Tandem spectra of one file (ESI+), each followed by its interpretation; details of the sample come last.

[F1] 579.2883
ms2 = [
    (301.1414,999,"C16H22NaO4+"),
    (579.2968,327,"C32H44NaO8+ precursor"),
    (355.2113,48,"C19H31O6+")
]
The ion is C32H44NaO8+. (p = 0.97). RT 114 s.

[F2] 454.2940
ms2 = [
    (454.2927,999,"C21H45NO7P+ precursor"),
    (313.2730,621,"C19H37O3+"),
    (436.2805,216,"C21H43NO6P+ (loss of H2O)"),
    (393.2394,57,"C19H38O6P+ (loss of C2H7NO)"),
    (282.2810,48)
]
LPE 16:0, C21H44NO7P, [M+H]+; lysophosphatidylethanolamine by its class-specific fragments. RT 106 s.

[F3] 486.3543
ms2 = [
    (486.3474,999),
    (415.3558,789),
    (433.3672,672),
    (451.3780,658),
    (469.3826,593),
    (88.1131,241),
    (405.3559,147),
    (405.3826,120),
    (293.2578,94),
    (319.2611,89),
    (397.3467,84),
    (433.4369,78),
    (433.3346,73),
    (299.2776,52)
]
No confident match or formula. RT 71 s.

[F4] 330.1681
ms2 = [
    (149.0235,999,"C8H5O3+"),
    (313.1444,814,"C19H21O4+ (loss of NH3)"),
    (91.0556,653),
    (205.0862,375,"C12H13O3+"),
    (239.0675,68),
    (330.1723,47,"C19H24NO4+ precursor")
]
[M+NH4]+ of C19H20O4: Benzyl butyl phthalate, CCCCOC(=O)c1ccccc1C(=O)OCc1ccccc1, or an isomer much like it. Class: Benzene and substituted derivatives. (p = 0.99). RT 60 s.
Candidates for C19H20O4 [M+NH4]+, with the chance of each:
Benzyl butyl phthalate, CCCCOC(=O)c1ccccc1C(=O)OCc1ccccc1, p=0.99
something else, p=0.01

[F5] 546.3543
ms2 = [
    (546.3544,999,"C28H53NO7P+ precursor"),
    (184.0732,235,"C5H15NO4P+"),
    (528.3438,123,"C28H51NO6P+ (loss of H2O)"),
    (104.1078,48,"C5H14NO+"),
    (124.9992,13,"C2H6O4P+"),
    (86.0973,11,"C5H12N+")
]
Level 3: LPC 20:3 | C28H52NO7P | [M+H]+. RT 94 s.

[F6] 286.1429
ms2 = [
    (286.1438,999,"C17H20NO3+ precursor"),
    (201.0547,665,"C12H9O3+ (piece *C(=O)C=CC=Cc1ccc2c(c1)OCO2)"),
    (115.0546,142,"C9H7+"),
    (135.0439,129,"C8H7O2+"),
    (143.0492,97,"C10H7O+"),
    (171.0441,90,"C11H7O2+"),
    (173.0601,41,"C11H9O2+ (piece *C=CC=Cc1ccc2c(c1)OCO2)")
]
Putatively Piperine (C17H19NO3, [M+H]+): O=C(C=CC=Cc1ccc2c(c1)OCO2)N1CCCCC1. Belongs to Alkaloids and derivatives. RT 35 s.

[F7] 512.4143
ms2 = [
    (512.4157,999,"C26H58NO8+ precursor"),
    (327.2014,457,"C14H31O8+"),
    (495.3879,126,"C26H55O8+ (loss of NH3)"),
    (133.0854,97,"C6H13O3+"),
    (177.1118,48,"C8H17O4+"),
    (89.0607,47,"C4H9O2+"),
    (477.3923,22)
]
Likely formula C26H54O8 ([M+NH4]+, ion C26H58NO8+). Class: Organooxygen compounds. (p = 0.97). RT 96 s.
Candidates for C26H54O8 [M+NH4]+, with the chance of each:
Dodecylheptaglycol, CCCCCCCCCCCCOCCOCCOCCOCCOCCOCCOCCO, p=0.18
CCCCCCCCCCC(C)OCCOCCOCCOCCOCCOCCOCCO (in silico), p=0.07
CCCCCCCC(CCCC)OCCOCCOCCOCCOCCOCCOCCO, p=0.06
something else, p=0.69

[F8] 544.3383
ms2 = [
    (544.3381,999,"C28H51NO7P+ precursor"),
    (184.0731,391,"C5H15NO4P+"),
    (526.3289,222,"C28H49NO6P+ (loss of H2O)"),
    (104.1079,93,"C5H14NO+"),
    (124.9997,25,"C2H6O4P+"),
    (485.2544,19),
    (542.6077,19),
    (86.0977,17)
]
[M+H]+ of LPC 20:4, C28H50NO7P (rule-based lipid annotation). The chain is known only by its carbons and double bonds. RT 79 s.

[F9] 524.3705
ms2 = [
    (524.3700,999,"C26H55NO7P+ precursor"),
    (184.0729,987,"C5H15NO4P+"),
    (506.3597,135,"C26H53NO6P+ (loss of H2O)"),
    (125.0000,45)
]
LPC 18:0, C26H54NO7P, [M+H]+ (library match). Branching and the place of the chain on the backbone are not determined. RT 136 s.

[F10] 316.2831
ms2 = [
    (281.2469,999,"C18H33O2+ (loss of H2O + NH3)"),
    (299.2568,483,"C18H35O3+ (loss of NH3)"),
    (263.2388,114),
    (316.2827,101,"C18H38NO3+ precursor"),
    (245.2283,71),
    (253.2504,65)
]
Likely formula C18H34O3 ([M+NH4]+, ion C18H38NO3+). Class: Fatty Acyls. (p = 0.98). RT 63 s.
Candidates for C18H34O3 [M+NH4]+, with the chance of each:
10-Oxooctadecanoic acid, CCCCCCCCC(=O)CCCCCCCCC(=O)O, p=0.19
FA 18:1+1O, CCCCCCCCC1OC1CCCCCCCC(=O)O, p=0.13
9-Oxooctadecanoic acid, CCCCCCCCCC(=O)CCCCCCCC(=O)O, p=0.10
8-oxo-octadecanoic acid, CCCCCCCCCCC(=O)CCCCCCC(=O)O, p=0.03
12-Oxooctadecanoic acid, CCCCCCC(=O)CCCCCCCCCCC(=O)O, p=0.03
something else, p=0.52

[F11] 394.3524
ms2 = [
    (195.1224,999,"C8H19O5+"),
    (377.3262,770,"C21H45O5+ (loss of NH3)"),
    (394.3534,594,"C21H48NO5+ precursor"),
    (133.0860,194),
    (89.0605,172),
    (177.1110,58)
]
Likely formula C21H44O5 ([M+NH4]+, ion C21H48NO5+). Class: Organooxygen compounds. (p = 0.95). RT 131 s.
Candidates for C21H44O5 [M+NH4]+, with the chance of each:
2-[2-[2-(2-tridecoxyethoxy)ethoxy]ethoxy]ethanol, CCCCCCCCCCCCCOCCOCCOCCOCCO, p=0.26
2-[2-[2-[2-(11-methyldodecoxy)ethoxy]ethoxy]ethoxy]ethanol, CC(C)CCCCCCCCCCOCCOCCOCCOCCO, p=0.03
something else, p=0.71

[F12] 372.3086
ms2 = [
    (263.2365,999,"C18H31O+"),
    (337.2776,675),
    (245.2272,501,"C18H29+"),
    (355.2836,494,"C19H40NaO4+ (loss of NH3)"),
    (372.3098,490,"C19H43NNaO4+ precursor"),
    (355.1122,174),
    (175.1460,158),
    (161.1333,128,"C12H17+"),
    (337.3197,110),
    (95.0869,99),
    (81.0718,97),
    (107.0866,90),
    (109.1004,78,"C8H13+"),
    (149.1342,78)
]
The ion is C19H43NNaO4+. This ion alone may not settle the call. (p = 0.93). RT 139 s.

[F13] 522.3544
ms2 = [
    (522.3547,999,"C26H53NO7P+ precursor"),
    (184.0733,488,"C5H15NO4P+"),
    (504.3450,389,"C26H51NO6P+ (loss of H2O)"),
    (104.1080,135),
    (339.2901,51,"C21H39O3+"),
    (125.0002,43,"C2H6O4P+"),
    (520.6934,33),
    (86.0980,28),
    (258.1100,26,"C8H21NO6P+"),
    (445.2718,23,"C23H42O6P+ (loss of C3H11NO)")
]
Lipid: LPC 18:1 (C26H52NO7P, [M+H]+). RT 107 s.

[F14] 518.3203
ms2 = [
    (518.3210,999,"C24H50NNaO7P+ precursor"),
    (459.2482,922,"C21H41NaO7P+ (loss of C3H9N)"),
    (104.1077,109,"C5H14NO+"),
    (313.2739,101,"C19H37O3+"),
    (146.9816,56,"C2H5NaO4P+")
]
Lipid LPC 16:0 (C24H50NO7P, [M+Na]+), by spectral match. RT 96 s.

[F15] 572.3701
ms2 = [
    (572.3676,999,"C30H55NO7P+ precursor"),
    (372.2318,143,"C19H35NO4P+"),
    (373.2310,134),
    (184.0740,92,"C5H15NO4P+"),
    (554.3591,69,"C30H53NO6P+ (loss of H2O)"),
    (133.0871,50),
    (513.2861,48),
    (555.4448,37),
    (371.2234,29,"C19H34NO4P+•"),
    (512.2795,26),
    (104.1072,23,"C5H14NO+"),
    (134.0909,21),
    (89.0599,20),
    (177.1106,19)
]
Lipid: LPC 22:4 (C30H54NO7P, [M+H]+). RT 116 s.

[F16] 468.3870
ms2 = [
    (468.3891,999,"C24H54NO7+ precursor"),
    (283.1752,625,"C12H27O7+"),
    (451.3626,197,"C24H51O7+ (loss of NH3)"),
    (133.0858,134),
    (89.0606,78),
    (177.1115,68)
]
Likely formula C24H50O7 ([M+NH4]+, ion C24H54NO7+). Class: Organooxygen compounds. (p = 0.98). RT 98 s.
Candidates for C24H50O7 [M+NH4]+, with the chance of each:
Hexaethylene glycol monododecyl ether, CCCCCCCCCCCCOCCOCCOCCOCCOCCOCCO, p=0.45
CCCCCCCCCCC(C)OCCOCCOCCOCCOCCOCCO (in silico), p=0.04
CCCCCCCC(CCCC)OCCOCCOCCOCCOCCOCCO, p=0.03
something else, p=0.48

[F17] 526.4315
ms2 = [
    (526.4302,999,"C27H60NO8+ precursor"),
    (327.2015,475,"C14H31O8+"),
    (509.4058,116,"C27H57O8+ (loss of NH3)"),
    (133.0857,109),
    (177.1118,59),
    (89.0606,53),
    (509.1850,39),
    (283.1769,22),
    (453.1223,22)
]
Likely formula C27H56O8 ([M+NH4]+, ion C27H60NO8+). (p = 0.92). RT 118 s.

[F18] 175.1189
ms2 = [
    (175.1187,999,"C6H15N4O2+ precursor"),
    (70.0673,482),
    (116.0703,121,"C5H10NO2+ (piece *CCCC(N)C(=O)O)"),
    (130.0966,114,"C5H12N3O+ (loss of CH3NO)"),
    (158.0918,102,"C6H12N3O2+ (loss of NH3)"),
    (60.0583,77),
    (157.1065,22),
    (112.0854,19)
]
Neutral formula C6H14N4O2 ([M+H]+); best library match Arginine, SMILES C(CCC(N)C(=O)O)NC(=N)N. Belongs to Organic acids and derivatives > Carboxylic acids and derivatives. RT 62 s.

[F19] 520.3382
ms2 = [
    (520.3384,999,"C26H51NO7P+ precursor"),
    (184.0730,430,"C5H15NO4P+"),
    (502.3293,256,"C26H49NO6P+ (loss of H2O)"),
    (104.1078,108,"C5H14NO+"),
    (124.9997,29,"C2H6O4P+"),
    (337.2734,25,"C21H37O3+"),
    (86.0976,21),
    (518.6860,19)
]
LPC 18:2, C26H50NO7P, [M+H]+; lysophosphatidylcholine by its class-specific fragments. Double-bond position and branching are not determined. RT 88 s.

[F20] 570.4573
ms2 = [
    (570.4567,999,"C29H64NO9+ precursor"),
    (371.2274,402,"C16H35O9+"),
    (133.0857,83,"C6H13O3+"),
    (553.4323,63,"C29H61O9+ (loss of NH3)"),
    (511.2787,54),
    (512.3618,51),
    (177.1127,49,"C8H17O4+"),
    (89.0605,36,"C4H9O2+"),
    (327.2032,20)
]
Likely formula C29H60O9 ([M+NH4]+, ion C29H64NO9+). Class: Organooxygen compounds. (p = 0.96). RT 116 s.
Candidates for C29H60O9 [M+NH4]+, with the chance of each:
CCCCCCCCCCCC(C)OCCOCCOCCOCCOCCOCCOCCOCCO, p=0.23
CCCCCCCCCCCCCOCCOCCOCCOCCOCCOCCOCCOCCO, p=0.06
CCCCCCC(CCCCCC)OCCOCCOCCOCCOCCOCCOCCOCCO (in silico), p=0.03
something else, p=0.68

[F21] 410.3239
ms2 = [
    (357.2776,999,"C24H37O2+ (loss of 2 H2O + NH3)"),
    (410.3269,369,"C24H44NO4+ precursor"),
    (375.2895,127,"C24H39O3+ (loss of H2O + NH3)"),
    (339.2669,90,"C24H35O+ (loss of H9NO3)"),
    (393.3031,43),
    (195.1259,43)
]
[M+NH4]+ of C24H40O4: ChenoDeoxyCholic acid, CC(CCC(=O)O)C1CCC2C3C(O)CC4CC(O)CCC4(C)C3CCC12C, or an isomer much like it. Class: Steroids and steroid derivatives. (p = 0.96). RT 43 s.
Candidates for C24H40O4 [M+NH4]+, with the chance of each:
Deoxycholic acid, CC(CCC(=O)O)C1CCC2C3CCC4CC(O)CCC4(C)C3CC(O)C12C, p=0.30
ChenoDeoxyCholic acid, CC(CCC(=O)O)C1CCC2C3C(O)CC4CC(O)CCC4(C)C3CCC12C, p=0.11
Hyodeoxycholic acid, CC(CCC(=O)O)C1CCC2C3CC(O)C4CC(O)CCC4(C)C3CCC12C, p=0.09
11beta,12beta-Dihydroxy-5beta-cholan-24-oic Acid, CC(CCC(=O)O)C1CCC2C3CCC4CCCCC4(C)C3C(O)C(O)C12C, p=0.05
CC(CCC(=O)O)C1CCC2C3CCC4CC(O)CCC4(C)C3C(O)CC12C, p=0.05
something else, p=0.40

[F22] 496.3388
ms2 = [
    (496.3390,999,"C24H51NO7P+ precursor"),
    (478.3290,680,"C24H49NO6P+ (loss of H2O)"),
    (184.0731,634,"C5H15NO4P+"),
    (104.1076,210,"C5H14NO+"),
    (313.2742,126,"C19H37O3+"),
    (125.0001,88,"C2H6O4P+"),
    (494.7640,60),
    (419.2547,56,"C21H40O6P+ (loss of C3H11NO)"),
    (258.1105,56,"C8H21NO6P+"),
    (86.0982,55),
    (166.0628,41,"C5H13NO3P+")
]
Lipid: LPC 16:0 (C24H50NO7P, [M+H]+). RT 103 s.

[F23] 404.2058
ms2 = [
    (387.1797,999,"C22H27O6+ (loss of NH3)"),
    (105.0709,493),
    (121.0654,375,"C8H9O+"),
    (404.2071,356,"C22H30NO6+ precursor"),
    (267.1222,237,"C14H19O5+"),
    (147.0656,82,"C6H11O4+"),
    (129.0556,59,"C6H9O3+"),
    (93.0711,51),
    (281.1017,50,"C14H17O6+"),
    (369.1699,50,"C22H25O5+ (loss of H2O + NH3)"),
    (69.0355,46)
]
Likely formula C22H26O6 ([M+NH4]+, ion C22H30NO6+). (p = 0.99). RT 31 s.
Candidates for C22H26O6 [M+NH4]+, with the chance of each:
Cc1ccc(C2OC3COC(c4ccc(C)cc4)OC3C(C(O)CO)O2)cc1, p=0.47
Cc1cccc(C2OC3COC(c4cccc(C)c4)OC3C(C(O)CO)O2)c1, p=0.06
Cc1ccccc1C1OC2COC(c3ccccc3C)OC2C(C(O)CO)O1, p=0.05
Cc1ccc(C2OCC(C3OC(c4ccc(C)cc4)OC3C(O)CO)O2)cc1, p=0.04
something else, p=0.38

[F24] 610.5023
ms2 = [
    (575.4673,999,"C36H63O5+ (loss of H2O + NH3)"),
    (593.4789,950,"C36H65O6+ (loss of NH3)"),
    (557.4562,419,"C36H61O4+ (loss of 2 H2O + NH3)"),
    (610.5014,403,"C36H68NO6+ precursor"),
    (279.2316,332,"C18H31O2+"),
    (403.3553,163,"C27H47O2+"),
    (525.3799,97),
    (277.2174,83,"C18H29O2+"),
    (389.3419,62,"C26H45O2+"),
    (295.2257,60,"C18H31O3+"),
    (539.4391,58),
    (315.2503,58),
    (297.2425,55,"C18H33O3+"),
    (391.3616,48)
]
Likely formula C36H64O6 ([M+NH4]+, ion C36H68NO6+). (p = 0.98). RT 140 s.

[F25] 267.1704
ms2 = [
    (98.9846,999,"H4O4P+"),
    (267.1710,374,"C12H28O4P+ precursor"),
    (211.1083,257,"C8H20O4P+ (piece *OP(=O)(OCCCC)OCCCC)"),
    (155.0460,203,"C4H12O4P+"),
    (80.9746,59)
]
[M+H]+ of C12H27O4P: Tributyl phosphate, CCCCOP(=O)(OCCCC)OCCCC. Class: Organic phosphoric acids and derivatives. (p = 0.92). RT 70 s.
Candidates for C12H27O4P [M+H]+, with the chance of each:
Tributyl phosphate, CCCCOP(=O)(OCCCC)OCCCC, p=0.92
something else, p=0.08

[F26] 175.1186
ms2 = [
    (175.1193,999,"C6H15N4O2+ precursor"),
    (70.0669,579),
    (116.0707,158,"C5H10NO2+ (piece *CCCC(N)C(=O)O)"),
    (130.0971,129,"C5H12N3O+ (loss of CH3NO)"),
    (158.0924,128,"C6H12N3O2+ (loss of NH3)"),
    (60.0580,101),
    (112.0861,25,"C5H10N3+ (loss of CH5NO2)"),
    (157.1096,24)
]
Putatively Arginine (C6H14N4O2, [M+H]+): N=C(N)NCCCC(N)C(=O)O. RT 138 s.

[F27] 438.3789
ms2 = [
    (239.1486,999,"C10H23O6+"),
    (438.3783,918,"C23H52NO6+ precursor"),
    (421.3526,499,"C23H49O6+ (loss of NH3)"),
    (133.0854,220),
    (89.0598,127),
    (177.1116,65),
    (266.2829,54),
    (195.1218,41,"C8H19O5+")
]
Likely formula C23H48O6 ([M+NH4]+, ion C23H52NO6+). (p = 0.98). RT 126 s.
Candidates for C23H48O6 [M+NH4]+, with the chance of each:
2-[2-[2-[2-(2-tridecoxyethoxy)ethoxy]ethoxy]ethoxy]ethanol, CCCCCCCCCCCCCOCCOCCOCCOCCOCCO, p=0.20
CCCCCCCCCCCC(C)OCCOCCOCCOCCOCCO (in silico), p=0.08
CC(C)CC(C)CCCC(C)CCOCCOCCOCCOCCOCCO, p=0.03
something else, p=0.69

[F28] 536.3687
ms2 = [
    (536.3724,999,"C27H55NO7P+ precursor"),
    (184.0723,124,"C5H15NO4P+"),
    (519.4054,102),
    (501.3959,101),
    (518.3555,40),
    (518.3839,35),
    (104.1068,28,"C5H14NO+"),
    (483.3706,18),
    (518.4473,15),
    (385.2984,13,"C25H39NO2+•"),
    (495.2415,12),
    (483.4150,12),
    (347.3081,12),
    (86.0987,11)
]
Lipid: LPC 19:1 (C27H54NO7P, [M+H]+). The chain is known only by its carbons and double bonds. RT 133 s.

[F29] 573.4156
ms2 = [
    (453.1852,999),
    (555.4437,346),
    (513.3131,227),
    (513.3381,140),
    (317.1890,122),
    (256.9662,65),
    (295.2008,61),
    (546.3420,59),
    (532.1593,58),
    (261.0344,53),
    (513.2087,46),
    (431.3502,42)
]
No confident match or formula. RT 136 s.

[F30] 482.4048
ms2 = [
    (482.4046,999,"C25H56NO7+ precursor"),
    (283.1753,669,"C12H27O7+"),
    (465.3778,236,"C25H53O7+ (loss of NH3)"),
    (133.0860,136),
    (89.0610,87),
    (177.1126,80)
]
Likely formula C25H52O7 ([M+NH4]+, ion C25H56NO7+). (p = 0.94). RT 128 s.
Candidates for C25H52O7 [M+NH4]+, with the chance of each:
CCCCCCCCCCCCCOCCOCCOCCOCCOCCOCCO, p=0.22
CCCCCCCCCCCC(C)OCCOCCOCCOCCOCCOCCO (in silico), p=0.10
something else, p=0.68

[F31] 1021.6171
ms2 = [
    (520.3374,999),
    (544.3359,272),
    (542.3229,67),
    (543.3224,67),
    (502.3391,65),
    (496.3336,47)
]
Unknown. RT 84 s.

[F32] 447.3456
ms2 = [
    (447.3480,999,"C28H47O4+ precursor"),
    (429.3353,210,"C28H45O3+ (loss of H2O)"),
    (327.2155,131),
    (401.3425,100,"C27H45O2+ (loss of CH2O2)"),
    (393.3174,93),
    (411.3263,61,"C28H43O2+ (loss of 2 H2O)"),
    (387.2859,45),
    (387.3262,38,"C26H43O2+ (loss of C2H4O2)"),
    (161.1297,36),
    (301.1486,29),
    (333.2728,20),
    (411.3067,19),
    (412.3191,17),
    (387.2540,16)
]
The ion is C28H47O4+. (p = 0.90). RT 106 s.
Candidates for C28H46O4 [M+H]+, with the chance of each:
Ganocalidophin C, CC(CCC(C)C(C)(C)O)C1CCC2(O)C3=CC(=O)C4CC(O)CCC4(C)C3CCC12C, p=0.20
CC(C)C(C)CCC(C)C1CCC2(O)C3=CC(=O)C4CC(O)C(O)CC4(C)C3CCC12C, p=0.10
3,5,9-Trihydroxyergost-7-en-6-one, CC(C)C(C)CCC(C)C1CCC2C3=CC(=O)C4(O)CC(O)CCC4(C)C3(O)CCC21C, p=0.07
Psathergosterol C, CC(CCC(C)C(C)(C)O)C1C(O)CC2C3=CC(=O)C4CC(O)CCC4(C)C3CCC21C, p=0.04
something else, p=0.59

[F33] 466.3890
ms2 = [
    (403.3569,999,"C27H47O2+ (loss of CH5NO2)"),
    (431.3524,670,"C28H47O3+ (loss of H2O + NH3)"),
    (449.3625,470,"C28H49O4+ (loss of NH3)"),
    (413.3408,435,"C28H45O2+ (loss of 2 H2O + NH3)"),
    (466.3894,343,"C28H52NO4+ precursor"),
    (279.2307,163,"C18H31O2+"),
    (395.3258,56),
    (389.3387,49),
    (385.3415,44),
    (319.2633,42,"C21H35O2+"),
    (333.2772,41,"C22H37O2+")
]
The ion is C28H52NO4+. (p = 1.00). RT 123 s.

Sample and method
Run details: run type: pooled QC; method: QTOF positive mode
Title: Metabolomics Workbench ST000683 - GNPS - Untargeted Lipidomics for hepatic lipid profile wild type versus knockout
MassIVE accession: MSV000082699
